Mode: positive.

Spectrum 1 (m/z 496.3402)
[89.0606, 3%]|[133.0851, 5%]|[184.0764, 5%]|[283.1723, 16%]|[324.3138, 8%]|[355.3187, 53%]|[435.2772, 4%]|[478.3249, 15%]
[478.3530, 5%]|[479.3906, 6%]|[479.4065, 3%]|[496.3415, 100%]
Formula only (level 4): ion C24H51NO7P+; adduct uncertain. It comes off at 172 s.
Peak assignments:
184.0764: C12H10NO+
496.3415: C24H51NO7P+ precursor

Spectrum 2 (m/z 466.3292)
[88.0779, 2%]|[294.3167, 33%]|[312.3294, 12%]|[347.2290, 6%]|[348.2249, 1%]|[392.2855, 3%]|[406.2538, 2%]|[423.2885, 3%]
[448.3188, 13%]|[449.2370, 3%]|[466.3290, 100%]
Ion C23H49NO6P+, likely [M+H]+ of C23H48NO6P; structure open. Class: Glycerophospholipids. Estimated probability 0.95. It comes off at 179 s.
Peak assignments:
294.3167: C20H40N+ (C3H9O6P lost)
423.2885: C21H44O6P+ (C2H5N lost)
448.3188: C23H47NO5P+ (H2O lost)
466.3290: C23H49NO6P+ precursor

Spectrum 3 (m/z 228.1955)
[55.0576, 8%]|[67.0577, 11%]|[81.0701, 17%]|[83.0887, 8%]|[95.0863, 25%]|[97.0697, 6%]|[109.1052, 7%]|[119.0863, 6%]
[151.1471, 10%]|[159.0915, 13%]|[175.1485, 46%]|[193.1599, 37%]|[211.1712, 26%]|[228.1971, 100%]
Composition C13H26NO2+; not identified further. Class: Fatty Acyls. Estimated probability 1.00. It comes off at 188 s.
Peak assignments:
81.0701: C6H9+ (C7H17NO2 lost)
95.0863: C7H11+ (C6H15NO2 lost)
119.0863: C9H11+ (C4H15NO2 lost)
175.1485: C13H19+ (2 H2O + NH3 lost)
193.1599: C13H21O+ (H2O + NH3 lost)
228.1971: C13H26NO2+ precursor

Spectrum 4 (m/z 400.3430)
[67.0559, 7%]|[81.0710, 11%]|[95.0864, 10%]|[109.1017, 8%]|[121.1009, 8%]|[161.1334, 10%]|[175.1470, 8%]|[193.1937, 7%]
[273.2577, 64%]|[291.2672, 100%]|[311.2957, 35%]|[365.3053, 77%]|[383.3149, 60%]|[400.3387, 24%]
Composition C23H46NO4+; not identified further. Estimated probability 1.00. It comes off at 196 s.
Peak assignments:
81.0710: C6H9+
95.0864: C7H11+
109.1017: C8H13+
121.1009: C9H13+
161.1334: C12H17+
273.2577: C20H33+ (C3H13NO4 lost)
291.2672: C20H35O+ (C3H11NO3 lost)
311.2957: C20H39O2+ (C3H7NO2 lost)
365.3053: C23H41O3+ (H2O + NH3 lost)
383.3149: C23H43O4+ (NH3 lost)
400.3387: C23H46NO4+ precursor

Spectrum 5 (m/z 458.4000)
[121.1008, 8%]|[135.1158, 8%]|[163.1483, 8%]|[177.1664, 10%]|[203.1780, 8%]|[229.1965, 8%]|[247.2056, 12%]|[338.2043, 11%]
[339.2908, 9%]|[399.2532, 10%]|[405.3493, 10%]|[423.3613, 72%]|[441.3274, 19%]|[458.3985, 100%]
Composition C30H52NO2+; not identified further. Estimated probability 0.99. It comes off at 203 s.
Peak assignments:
121.1008: C9H13+
163.1483: C12H19+
229.1965: C17H25+
247.2056: C17H27O+
339.2908: C24H37N+•
423.3613: C30H47O+ (H2O + NH3 lost)
458.3985: C30H52NO2+ precursor

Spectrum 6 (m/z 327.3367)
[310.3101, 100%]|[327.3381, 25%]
Ion C20H43N2O+, likely [M+H]+ of C20H42N2O; structure open. Estimated probability 0.98. It comes off at 206 s.
Possible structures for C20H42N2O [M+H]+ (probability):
N-(2-aminoethyl)octadecanamide, CCCCCCCCCCCCCCCCCC(=O)NCCN (0.46)
CCCCCCCCCCCCCCCCC(=O)NCCCN (in silico) (0.03)
none of these (0.51)
Peak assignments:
310.3101: C20H40NO+ (NH3 lost)
327.3381: C20H43N2O+ precursor

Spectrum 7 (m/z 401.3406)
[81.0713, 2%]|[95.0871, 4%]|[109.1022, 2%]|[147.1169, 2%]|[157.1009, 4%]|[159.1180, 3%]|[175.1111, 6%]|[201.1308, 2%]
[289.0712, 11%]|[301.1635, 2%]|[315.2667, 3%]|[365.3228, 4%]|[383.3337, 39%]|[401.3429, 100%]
Ion C27H45O2+, likely [M+H]+ of C27H44O2; structure open. Estimated probability 0.90. It comes off at 209 s.
Possible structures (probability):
alfacalcidol, C=C1C(=CC=C2CCCC3(C)C2CCC3C(C)CCCC(C)C)CC(O)CC1O as [M+H]+ (0.27)
25-epoxycholesterol, CC(CCC1OC1(C)C)C1CCC2C3CC=C4CC(O)CCC4(C)C3CCC12C as [M+H]+ (0.11)
cholesta-5,7-dien-3beta,25-diol, CC(CCCC(C)(C)O)C1CCC2C3=CC=C4CC(O)CCC4(C)C3CCC21C as [M+H]+ (0.09)
cholestan-6-oxo-3,5-diol (LMST01010126), CC(C)CCCC(C)C1CCC2C3CC(=O)C4(O)CC(O)CCC4(C)C3CCC12C as [M+H-H2O]+ (0.05)
none of these (0.48)
Peak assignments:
109.1022: C8H13+
147.1169: C11H15+
157.1009: C12H13+
159.1180: C12H15+
175.1111: C12H15O+
315.2667: C22H35O+ (C5H10O lost)
365.3228: C27H41+ (2 H2O lost)
383.3337: C27H43O+ (H2O lost)
401.3429: C27H45O2+ precursor

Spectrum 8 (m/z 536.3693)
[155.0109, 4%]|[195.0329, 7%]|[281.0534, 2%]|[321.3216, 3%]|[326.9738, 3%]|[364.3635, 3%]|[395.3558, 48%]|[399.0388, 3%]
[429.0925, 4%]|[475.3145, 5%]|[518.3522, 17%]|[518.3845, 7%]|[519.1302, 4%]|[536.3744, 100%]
Fragments are those of a lysophosphatidylethanolamine. Mass fits LPE 22:1, C27H54NO7P, as [M+H]+. It comes off at 217 s.
Peak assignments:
155.0109: C3H8O5P+
536.3744: C27H55NO7P+ precursor

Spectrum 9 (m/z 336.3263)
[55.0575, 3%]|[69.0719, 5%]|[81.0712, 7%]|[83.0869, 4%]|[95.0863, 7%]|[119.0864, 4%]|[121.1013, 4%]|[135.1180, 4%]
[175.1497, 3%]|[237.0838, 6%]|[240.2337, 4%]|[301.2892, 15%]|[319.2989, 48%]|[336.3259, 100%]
Composition C22H42NO+; not identified further. Estimated probability 0.98. It comes off at 237 s.
Peak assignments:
95.0863: C7H11+
119.0864: C9H11+
121.1013: C9H13+
135.1180: C10H15+
240.2337: C15H30NO+ (C7H12 lost)
301.2892: C22H37+ (H2O + NH3 lost)
319.2989: C22H39O+ (NH3 lost)
336.3259: C22H42NO+ precursor

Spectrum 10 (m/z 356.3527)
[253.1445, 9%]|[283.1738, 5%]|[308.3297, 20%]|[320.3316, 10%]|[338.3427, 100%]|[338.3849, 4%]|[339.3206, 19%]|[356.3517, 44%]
Composition C22H46NO2+; not identified further. Estimated probability 1.00. It comes off at 237 s.
Peak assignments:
308.3297: C21H42N+ (CH4O2 lost)
320.3316: C22H42N+ (2 H2O lost)
338.3427: C22H44NO+ (H2O lost)
356.3517: C22H46NO2+ precursor

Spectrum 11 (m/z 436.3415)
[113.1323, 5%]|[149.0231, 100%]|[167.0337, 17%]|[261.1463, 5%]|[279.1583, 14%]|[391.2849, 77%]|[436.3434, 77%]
Ion C26H46NO4+, likely [M+NH4]+ of C26H42O4; structure open. Estimated probability 0.94. It comes off at 249 s.
Peak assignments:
113.1323: C8H17+
149.0231: C8H5O3+
167.0337: C8H7O4+
279.1583: C16H23O4+ (C10H23N lost)
391.2849: C24H39O4+ (C2H7N lost)
436.3434: C26H46NO4+ precursor

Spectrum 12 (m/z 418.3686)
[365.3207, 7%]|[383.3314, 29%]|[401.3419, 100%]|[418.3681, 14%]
Composition C27H48NO2+; not identified further. Class: Steroids and steroid derivatives. Estimated probability 1.00. It comes off at 257 s.
Peak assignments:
365.3207: C27H41+ (2 H2O + NH3 lost)
383.3314: C27H43O+ (H2O + NH3 lost)
401.3419: C27H45O2+ (NH3 lost)
418.3681: C27H48NO2+ precursor

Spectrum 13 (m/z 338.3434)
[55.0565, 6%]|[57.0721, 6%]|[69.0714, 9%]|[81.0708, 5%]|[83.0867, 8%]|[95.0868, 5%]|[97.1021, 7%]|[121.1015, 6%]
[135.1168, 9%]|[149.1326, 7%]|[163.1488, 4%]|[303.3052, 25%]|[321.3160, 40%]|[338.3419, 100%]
Composition C22H44NO+; not identified further. Estimated probability 1.00. It comes off at 273 s.
Peak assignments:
81.0708: C6H9+
97.1021: C7H13+
121.1015: C9H13+
135.1168: C10H15+
149.1326: C11H17+ (C11H27NO lost)
163.1488: C12H19+ (C10H25NO lost)
303.3052: C22H39+ (H2O + NH3 lost)
321.3160: C22H41O+ (NH3 lost)
338.3419: C22H44NO+ precursor

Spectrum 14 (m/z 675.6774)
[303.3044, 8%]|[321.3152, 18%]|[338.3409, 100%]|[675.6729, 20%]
Composition C44H87N2O2+; not identified further. Estimated probability 0.98. It comes off at 274 s.
Peak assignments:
303.3044: C22H39+
321.3152: C22H41O+
338.3409: C22H44NO+
675.6729: C44H87N2O2+ precursor

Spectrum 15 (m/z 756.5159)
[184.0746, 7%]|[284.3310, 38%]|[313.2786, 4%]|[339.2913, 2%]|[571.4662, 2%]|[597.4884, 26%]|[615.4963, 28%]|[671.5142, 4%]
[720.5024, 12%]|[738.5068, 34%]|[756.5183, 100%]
Composition C41H75NO9P+; not identified further. Estimated probability 0.92. It comes off at 285 s.
Peak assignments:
184.0746: C5H15NO4P+
284.3310: C19H42N+
339.2913: C21H39O3+
615.4963: C39H67O5+ (C2H8NO4P lost)
738.5068: C41H73NO8P+ (H2O lost)
756.5183: C41H75NO9P+ precursor

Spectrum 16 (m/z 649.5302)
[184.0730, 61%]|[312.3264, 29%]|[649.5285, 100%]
[M+H]+ of SM 30:0;O2, C35H73N2O6P (rule-based lipid annotation). It comes off at 287 s.
Peak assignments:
184.0730: C5H15NO4P+
312.3264: C20H42NO+
649.5285: C35H74N2O6P+ precursor

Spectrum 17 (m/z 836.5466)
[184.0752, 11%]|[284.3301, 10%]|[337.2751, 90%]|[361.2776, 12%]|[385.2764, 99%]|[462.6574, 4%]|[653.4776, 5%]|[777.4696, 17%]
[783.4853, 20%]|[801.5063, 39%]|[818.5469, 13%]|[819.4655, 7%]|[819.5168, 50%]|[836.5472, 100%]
Composition C46H79NO10P+; not identified further. Class: Glycerophospholipids. Estimated probability 0.99. It comes off at 288 s.
Peak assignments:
184.0752: C12H10NO+
284.3301: C19H42N+
337.2751: C21H37O3+
361.2776: C26H35N+•
777.4696: C43H70O10P+ (C3H9N lost)
801.5063: C46H74O9P+ (H2O + NH3 lost)
819.5168: C46H76O10P+ (NH3 lost)
836.5472: C46H79NO10P+ precursor

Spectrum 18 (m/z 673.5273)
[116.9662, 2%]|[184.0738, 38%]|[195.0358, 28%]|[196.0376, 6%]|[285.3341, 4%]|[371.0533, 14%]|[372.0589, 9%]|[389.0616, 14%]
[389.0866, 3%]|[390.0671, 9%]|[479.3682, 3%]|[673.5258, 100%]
SM 32:2;O2, C37H73N2O6P, [M+H]+; sphingomyelin by its class-specific fragments. Sum composition; the individual chains are not resolved. It comes off at 292 s.
Peak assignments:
184.0738: C5H15NO4P+
673.5258: C37H74N2O6P+ precursor

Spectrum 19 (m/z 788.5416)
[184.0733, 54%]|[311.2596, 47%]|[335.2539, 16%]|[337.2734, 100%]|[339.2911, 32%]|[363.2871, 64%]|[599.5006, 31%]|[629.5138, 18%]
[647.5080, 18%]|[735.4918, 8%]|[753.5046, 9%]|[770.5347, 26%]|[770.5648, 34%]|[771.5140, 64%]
Composition C42H79NO10P+; not identified further. Estimated probability 0.92. It comes off at 293 s.
Peak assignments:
184.0733: C5H15NO4P+
311.2596: C19H35O3+
337.2734: C21H37O3+
339.2911: C21H39O3+
599.5006: C39H67O4+ (C3H12NO6P lost)
629.5138: C40H69O5+ (C2H10NO5P lost)
753.5046: C42H74O9P+ (H2O + NH3 lost)
770.5347: C42H77NO9P+ (H2O lost)
771.5140: C42H76O10P+ (NH3 lost)

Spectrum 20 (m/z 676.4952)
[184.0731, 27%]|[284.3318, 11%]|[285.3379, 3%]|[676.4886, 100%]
Ion C36H71NO8P+, likely [M+H]+ of C36H70NO8P; structure open. Class: Glycerophospholipids. Estimated probability 0.94. It comes off at 295 s.
Peak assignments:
184.0731: C5H15NO4P+
284.3318: C19H42N+
676.4886: C36H71NO8P+ precursor

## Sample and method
Organism or sample type: Homo sapiens
Material: cultured liver cells
Method: positive mode QTOF
Strain: HepG2
Study: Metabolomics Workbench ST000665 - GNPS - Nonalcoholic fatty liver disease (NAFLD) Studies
